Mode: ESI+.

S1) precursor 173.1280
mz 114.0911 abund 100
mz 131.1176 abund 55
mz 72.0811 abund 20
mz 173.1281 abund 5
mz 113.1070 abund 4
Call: Putatively N-(4-acetamidobutyl)acetamide (C8H16N2O2, [M+H]+): CC(=O)NCCCCNC(C)=O Stereochemistry is not determined. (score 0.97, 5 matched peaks). RT = 4.4 min.
Fragment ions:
  72.0811 = C4H10N+
  113.1070 = C6H13N2+ loss of C2H4O2
  114.0911 = C6H12NO+ from *CCCCNC(C)=O
  131.1176 = C6H15N2O+ loss of C2H2O
  173.1281 = C8H17N2O2+ (precursor)

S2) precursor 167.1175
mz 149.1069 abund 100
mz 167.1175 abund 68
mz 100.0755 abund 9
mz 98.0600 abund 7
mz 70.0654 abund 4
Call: The ion is C9H15N2O+. RT = 4.5 min.
Fragment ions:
  70.0654 = C4H8N+ loss of C5H7NO
  98.0600 = C5H8NO+ loss of C4H7N
  100.0755 = C5H10NO+ loss of C4H5N
  149.1069 = C9H13N2+ loss of H2O
  167.1175 = C9H15N2O+ (precursor)

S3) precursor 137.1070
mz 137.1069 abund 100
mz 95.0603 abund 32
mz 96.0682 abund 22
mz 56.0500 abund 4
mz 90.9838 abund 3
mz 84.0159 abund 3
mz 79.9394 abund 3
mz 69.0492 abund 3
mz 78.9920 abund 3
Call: Likely formula C8H12N2 ([M+H]+, ion C8H13N2+). RT = 4.5 min.
Fragment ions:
  56.0500 = C3H6N+ loss of C5H7N
  95.0603 = C5H7N2+ loss of C3H6
  137.1069 = C8H13N2+ (precursor)
Ranked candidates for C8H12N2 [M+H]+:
  0.12 2-(cyclopropylmethyl)-1-methylimidazole, Cn1ccnc1CC1CC1
  0.03 N-prop-2-enyl-1,2-dihydropyridin-5-amine, C=CCNC1=CNCC=C1
  0.85 something else

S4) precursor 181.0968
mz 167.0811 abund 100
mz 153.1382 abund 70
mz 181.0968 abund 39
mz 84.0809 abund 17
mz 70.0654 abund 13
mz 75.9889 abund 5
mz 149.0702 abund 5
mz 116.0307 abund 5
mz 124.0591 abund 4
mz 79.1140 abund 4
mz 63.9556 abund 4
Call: The ion is C9H13N2O2+. RT = 4.5 min.
Fragment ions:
  70.0654 = C4H8N+
  84.0809 = C5H10N+ loss of C4H3NO2
  149.0702 = C8H9N2O+ loss of CH4O
  167.0811 = C8H11N2O2+ loss of CH2
  181.0968 = C9H13N2O2+ (precursor)

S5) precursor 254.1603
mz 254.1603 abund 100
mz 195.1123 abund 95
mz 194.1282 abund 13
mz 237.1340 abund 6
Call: The ion is C11H20N5O2+. RT = 4.5 min.
Fragment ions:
  194.1282 = C10H16N3O+ loss of CH4N2O
  195.1123 = C10H15N2O2+ loss of CH5N3
  237.1340 = C11H17N4O2+ loss of NH3
  254.1603 = C11H20N5O2+ (precursor)

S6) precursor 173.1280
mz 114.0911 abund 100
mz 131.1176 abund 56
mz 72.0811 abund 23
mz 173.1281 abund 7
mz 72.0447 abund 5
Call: [M+H]+ of N-(4-acetamidobutyl)acetamide (C8H16N2O2); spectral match. CC(=O)NCCCCNC(C)=O. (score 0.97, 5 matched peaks). RT = 4.5 min.
Fragment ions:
  72.0447 = C3H6NO+
  72.0811 = C4H10N+
  114.0911 = C6H12NO+ from *CCCCNC(C)=O
  131.1176 = C6H15N2O+ loss of C2H2O
  173.1281 = C8H17N2O2+ (precursor)

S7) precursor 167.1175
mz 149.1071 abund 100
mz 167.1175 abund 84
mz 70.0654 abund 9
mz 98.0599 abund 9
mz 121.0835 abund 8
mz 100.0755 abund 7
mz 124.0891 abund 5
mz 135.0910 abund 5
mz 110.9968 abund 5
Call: The ion is C9H15N2O+. RT = 4.5 min.
Fragment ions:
  70.0654 = C4H8N+ loss of C5H7NO
  98.0599 = C5H8NO+ loss of C4H7N
  100.0755 = C5H10NO+ loss of C4H5N
  135.0910 = C8H11N2+ loss of CH4O
  149.1071 = C9H13N2+ loss of H2O
  167.1175 = C9H15N2O+ (precursor)

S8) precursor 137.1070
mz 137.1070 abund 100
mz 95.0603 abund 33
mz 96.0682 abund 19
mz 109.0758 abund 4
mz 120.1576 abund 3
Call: The ion is C8H13N2+. RT = 4.5 min.
Fragment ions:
  95.0603 = C5H7N2+ loss of C3H6
  109.0758 = C6H9N2+ loss of C2H4
  137.1070 = C8H13N2+ (precursor)

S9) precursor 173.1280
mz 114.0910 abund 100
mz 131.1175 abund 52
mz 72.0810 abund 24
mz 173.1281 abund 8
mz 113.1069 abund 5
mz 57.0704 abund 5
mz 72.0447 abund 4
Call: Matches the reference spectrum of N-(4-acetamidobutyl)acetamide. Formula C8H16N2O2, ion [M+H]+, structure CC(=O)NCCCCNC(C)=O. A positional isomer or stereoisomer could give the same spectrum. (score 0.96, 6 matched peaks). RT = 4.5 min.
Fragment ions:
  72.0447 = C3H6NO+
  72.0810 = C4H10N+
  113.1069 = C6H13N2+ loss of C2H4O2
  114.0910 = C6H12NO+ from *CCCCNC(C)=O
  131.1175 = C6H15N2O+ loss of C2H2O
  173.1281 = C8H17N2O2+ (precursor)

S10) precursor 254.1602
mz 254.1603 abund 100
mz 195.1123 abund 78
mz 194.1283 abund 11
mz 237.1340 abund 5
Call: The ion is C11H20N5O2+. Likely class: Carboxylic acids and derivatives. RT = 4.5 min.
Fragment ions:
  194.1283 = C10H16N3O+ loss of CH4N2O
  195.1123 = C10H15N2O2+ loss of CH5N3
  237.1340 = C11H17N4O2+ loss of NH3
  254.1603 = C11H20N5O2+ (precursor)

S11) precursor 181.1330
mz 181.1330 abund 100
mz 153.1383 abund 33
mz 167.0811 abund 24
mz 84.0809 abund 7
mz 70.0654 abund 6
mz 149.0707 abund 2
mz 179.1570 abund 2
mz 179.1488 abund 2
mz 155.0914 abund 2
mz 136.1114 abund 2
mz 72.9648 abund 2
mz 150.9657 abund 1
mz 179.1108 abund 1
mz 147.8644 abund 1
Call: The ion is C10H17N2O+. RT = 4.5 min.
Fragment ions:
  70.0654 = C4H8N+
  84.0809 = C5H10N+ loss of C5H7NO
  136.1114 = C9H14N+ loss of CH3NO
  153.1383 = C9H17N2+ loss of CO
  181.1330 = C10H17N2O+ (precursor)

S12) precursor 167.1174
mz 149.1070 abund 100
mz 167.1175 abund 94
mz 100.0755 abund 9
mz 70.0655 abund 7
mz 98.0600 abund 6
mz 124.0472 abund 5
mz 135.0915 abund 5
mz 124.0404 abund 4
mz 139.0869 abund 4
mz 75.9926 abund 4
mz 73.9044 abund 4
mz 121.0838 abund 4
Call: The ion is C9H15N2O+. RT = 4.6 min.
Fragment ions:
  70.0655 = C4H8N+ loss of C5H7NO
  98.0600 = C5H8NO+ loss of C4H7N
  100.0755 = C5H10NO+ loss of C4H5N
  135.0915 = C8H11N2+ loss of CH4O
  139.0869 = C7H11N2O+ loss of C2H4
  149.1070 = C9H13N2+ loss of H2O
  167.1175 = C9H15N2O+ (precursor)
Ranked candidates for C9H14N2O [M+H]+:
  0.14 pyrrolidin-2-yl(1H-pyrrol-2-yl)methanol, OC(c1ccc[nH]1)C1CCCN1
  0.86 something else

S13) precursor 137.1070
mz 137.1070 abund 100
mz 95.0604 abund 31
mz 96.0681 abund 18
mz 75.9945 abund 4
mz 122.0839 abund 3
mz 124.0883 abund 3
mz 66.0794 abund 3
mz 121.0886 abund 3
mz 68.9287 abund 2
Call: The ion is C8H13N2+. RT = 4.6 min.
Fragment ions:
  95.0604 = C5H7N2+ loss of C3H6
  137.1070 = C8H13N2+ (precursor)

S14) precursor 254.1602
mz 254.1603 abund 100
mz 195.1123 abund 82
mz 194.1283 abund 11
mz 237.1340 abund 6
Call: The ion is C11H20N5O2+. RT = 4.6 min.
Fragment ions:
  194.1283 = C10H16N3O+ loss of CH4N2O
  195.1123 = C10H15N2O2+ loss of CH5N3
  237.1340 = C11H17N4O2+ loss of NH3
  254.1603 = C11H20N5O2+ (precursor)

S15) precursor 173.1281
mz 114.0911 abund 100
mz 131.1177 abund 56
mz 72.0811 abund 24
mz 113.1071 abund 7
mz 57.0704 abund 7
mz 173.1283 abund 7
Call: [M+H]+, C8H16N2O2, CC(=O)NCCCCNC(C)=O, N-(4-acetamidobutyl)acetamide [level 2]. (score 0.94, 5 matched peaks). RT = 4.6 min.
Fragment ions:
  72.0811 = C4H10N+
  113.1071 = C6H13N2+ loss of C2H4O2
  114.0911 = C6H12NO+ from *CCCCNC(C)=O
  131.1177 = C6H15N2O+ loss of C2H2O
  173.1283 = C8H17N2O2+ (precursor)

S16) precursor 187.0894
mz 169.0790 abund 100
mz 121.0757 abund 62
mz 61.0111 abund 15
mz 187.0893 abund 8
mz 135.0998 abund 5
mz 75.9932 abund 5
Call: Likely formula C8H14N2OS ([M+H]+, ion C8H15N2OS+). RT = 4.6 min.
Fragment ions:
  61.0111 = C2H5S+
  121.0757 = C7H9N2+ loss of CH6OS
  169.0790 = C8H13N2S+ loss of H2O
  187.0893 = C8H15N2OS+ (precursor)
Ranked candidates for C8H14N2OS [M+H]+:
  0.06 1-(1-methylimidazol-2-yl)-3-methylsulfanylpropan-1-ol, CSCCC(O)c1nccn1C
  0.03 1-(1-methylpyrazol-3-yl)-3-methylsulfanylpropan-1-ol, CSCCC(O)c1ccn(C)n1
  0.03 CSCCC(O)Cc1cnc[nH]1 (in silico)
  0.88 something else

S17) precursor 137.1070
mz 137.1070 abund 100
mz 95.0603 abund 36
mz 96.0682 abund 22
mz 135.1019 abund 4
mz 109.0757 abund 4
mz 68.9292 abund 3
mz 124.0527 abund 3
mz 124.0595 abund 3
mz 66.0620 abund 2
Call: The ion is C8H13N2+. RT = 4.6 min.
Fragment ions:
  95.0603 = C5H7N2+ loss of C3H6
  109.0757 = C6H9N2+ loss of C2H4

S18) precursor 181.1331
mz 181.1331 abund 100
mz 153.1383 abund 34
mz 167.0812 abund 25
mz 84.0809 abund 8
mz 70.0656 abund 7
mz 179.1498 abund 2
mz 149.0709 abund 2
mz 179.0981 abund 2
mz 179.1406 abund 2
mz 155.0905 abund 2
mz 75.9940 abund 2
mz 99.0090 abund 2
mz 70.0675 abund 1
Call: The ion is C10H17N2O+. RT = 4.6 min.
Fragment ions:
  70.0656 = C4H8N+
  84.0809 = C5H10N+ loss of C5H7NO
  153.1383 = C9H17N2+ loss of CO
  181.1331 = C10H17N2O+ (precursor)

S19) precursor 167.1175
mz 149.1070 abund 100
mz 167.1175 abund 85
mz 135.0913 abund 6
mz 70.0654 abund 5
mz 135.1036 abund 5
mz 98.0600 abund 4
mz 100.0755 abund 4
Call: The ion is C9H15N2O+. RT = 4.6 min.
Fragment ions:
  70.0654 = C4H8N+ loss of C5H7NO
  98.0600 = C5H8NO+ loss of C4H7N
  100.0755 = C5H10NO+ loss of C4H5N
  135.0913 = C8H11N2+ loss of CH4O
  149.1070 = C9H13N2+ loss of H2O
  167.1175 = C9H15N2O+ (precursor)
Ranked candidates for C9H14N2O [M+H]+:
  0.14 pyrrolidin-2-yl(1H-pyrrol-2-yl)methanol, OC(c1ccc[nH]1)C1CCCN1
  0.86 something else

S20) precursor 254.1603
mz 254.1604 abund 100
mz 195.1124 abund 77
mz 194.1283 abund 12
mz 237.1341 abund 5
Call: The ion is C11H20N5O2+. RT = 4.6 min.
Fragment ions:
  194.1283 = C10H16N3O+ loss of CH4N2O
  195.1124 = C10H15N2O2+ loss of CH5N3
  237.1341 = C11H17N4O2+ loss of NH3
  254.1604 = C11H20N5O2+ (precursor)

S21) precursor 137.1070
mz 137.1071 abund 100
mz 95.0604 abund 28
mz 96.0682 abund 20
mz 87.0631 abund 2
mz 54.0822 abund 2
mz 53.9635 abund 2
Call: Likely formula C8H12N2 ([M+H]+, ion C8H13N2+). RT = 4.6 min.
Fragment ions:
  95.0604 = C5H7N2+ loss of C3H6
  137.1071 = C8H13N2+ (precursor)

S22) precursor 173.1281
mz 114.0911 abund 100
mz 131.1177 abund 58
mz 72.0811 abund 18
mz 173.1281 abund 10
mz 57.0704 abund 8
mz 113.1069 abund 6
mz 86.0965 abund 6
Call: [M+H]+, C8H16N2O2, CC(=O)NCCCCNC(C)=O, N-(4-acetamidobutyl)acetamide [level 2]. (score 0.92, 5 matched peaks). RT = 4.6 min.
Fragment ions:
  72.0811 = C4H10N+
  113.1069 = C6H13N2+ loss of C2H4O2
  114.0911 = C6H12NO+ from *CCCCNC(C)=O
  131.1177 = C6H15N2O+ loss of C2H2O
  173.1281 = C8H17N2O2+ (precursor)

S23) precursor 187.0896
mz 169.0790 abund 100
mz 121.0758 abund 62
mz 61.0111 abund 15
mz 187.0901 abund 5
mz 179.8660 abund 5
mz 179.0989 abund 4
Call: Likely formula C8H14N2OS ([M+H]+, ion C8H15N2OS+). Likely class: Azoles. RT = 4.6 min.
Fragment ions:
  61.0111 = C2H5S+
  121.0758 = C7H9N2+ loss of CH6OS
  169.0790 = C8H13N2S+ loss of H2O
  187.0901 = C8H15N2OS+ (precursor)
Ranked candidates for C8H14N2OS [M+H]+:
  0.06 1-(1-methylimidazol-2-yl)-3-methylsulfanylpropan-1-ol, CSCCC(O)c1nccn1C
  0.03 1-(1-methylpyrazol-3-yl)-3-methylsulfanylpropan-1-ol, CSCCC(O)c1ccn(C)n1
  0.03 CSCCC(O)Cc1cnc[nH]1 (in silico)
  0.88 something else

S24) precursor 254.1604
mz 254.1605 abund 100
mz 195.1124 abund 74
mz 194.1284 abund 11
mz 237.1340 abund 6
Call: The ion is C11H20N5O2+. RT = 4.6 min.
Fragment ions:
  194.1284 = C10H16N3O+ loss of CH4N2O
  195.1124 = C10H15N2O2+ loss of CH5N3
  237.1340 = C11H17N4O2+ loss of NH3
  254.1605 = C11H20N5O2+ (precursor)

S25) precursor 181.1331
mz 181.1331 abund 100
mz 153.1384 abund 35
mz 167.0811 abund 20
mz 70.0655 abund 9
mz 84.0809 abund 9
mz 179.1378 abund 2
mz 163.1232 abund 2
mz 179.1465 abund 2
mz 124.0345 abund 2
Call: The ion is C10H17N2O+. RT = 4.6 min.
Fragment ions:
  70.0655 = C4H8N+
  84.0809 = C5H10N+ loss of C5H7NO
  153.1384 = C9H17N2+ loss of CO
  163.1232 = C10H15N2+ loss of H2O
  181.1331 = C10H17N2O+ (precursor)

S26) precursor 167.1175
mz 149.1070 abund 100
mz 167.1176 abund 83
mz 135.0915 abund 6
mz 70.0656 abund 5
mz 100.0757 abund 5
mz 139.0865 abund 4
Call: The ion is C9H15N2O+. RT = 4.6 min.
Fragment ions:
  70.0656 = C4H8N+ loss of C5H7NO
  100.0757 = C5H10NO+ loss of C4H5N
  135.0915 = C8H11N2+ loss of CH4O
  139.0865 = C7H11N2O+ loss of C2H4
  149.1070 = C9H13N2+ loss of H2O
  167.1176 = C9H15N2O+ (precursor)
Ranked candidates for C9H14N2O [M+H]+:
  0.15 pyrrolidin-2-yl(1H-pyrrol-2-yl)methanol, OC(c1ccc[nH]1)C1CCCN1
  0.85 something else

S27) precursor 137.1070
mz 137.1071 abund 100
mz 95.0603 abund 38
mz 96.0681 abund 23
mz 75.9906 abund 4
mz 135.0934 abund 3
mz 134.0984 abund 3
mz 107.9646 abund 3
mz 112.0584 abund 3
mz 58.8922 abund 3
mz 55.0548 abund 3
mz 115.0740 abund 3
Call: Likely formula C8H12N2 ([M+H]+, ion C8H13N2+). RT = 4.7 min.
Fragment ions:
  55.0548 = C4H7+ loss of C4H6N2
  95.0603 = C5H7N2+ loss of C3H6
  137.1071 = C8H13N2+ (precursor)
Ranked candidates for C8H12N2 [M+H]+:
  0.49 2-Isopropyl-5-methylpyrazine, Cc1cnc(C(C)C)cn1
  0.05 2-(cyclopropylmethyl)-1-methylimidazole, Cn1ccnc1CC1CC1
  0.46 something else

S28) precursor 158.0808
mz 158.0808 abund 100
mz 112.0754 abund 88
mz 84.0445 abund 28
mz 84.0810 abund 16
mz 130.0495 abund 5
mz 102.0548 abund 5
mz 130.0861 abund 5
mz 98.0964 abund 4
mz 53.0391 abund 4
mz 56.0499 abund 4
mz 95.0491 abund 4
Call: The ion is C7H12NO3+. RT = 4.7 min.
Fragment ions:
  53.0391 = C4H5+
  56.0499 = C3H6N+
  84.0445 = C4H6NO+ loss of C3H6O2
  84.0810 = C5H10N+ loss of C2H2O3
  95.0491 = C6H7O+ loss of CH5NO2
  102.0548 = C4H8NO2+ loss of C3H4O
  112.0754 = C6H10NO+ loss of CH2O2
  130.0495 = C5H8NO3+ loss of C2H4
  130.0861 = C6H12NO2+ loss of CO
  158.0808 = C7H12NO3+ (precursor)

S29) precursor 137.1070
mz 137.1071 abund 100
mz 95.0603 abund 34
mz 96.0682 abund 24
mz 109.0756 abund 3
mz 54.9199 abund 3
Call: The ion is C8H13N2+. RT = 4.7 min.
Fragment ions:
  95.0603 = C5H7N2+ loss of C3H6
  109.0756 = C6H9N2+ loss of C2H4
  137.1071 = C8H13N2+ (precursor)

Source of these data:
Run type: pooled QC
Method: positive ionization, MS/MS, C18 HPLC-HRMS
Dataset: Comparative metabolomics with Metaboseek reveals functions of peroxisomal alpha-oxidation in C. elegans
Keywords: metabolomics, C. elegans, alpha-oxidation, beta-oxidation, peroxisome, comparative
Repository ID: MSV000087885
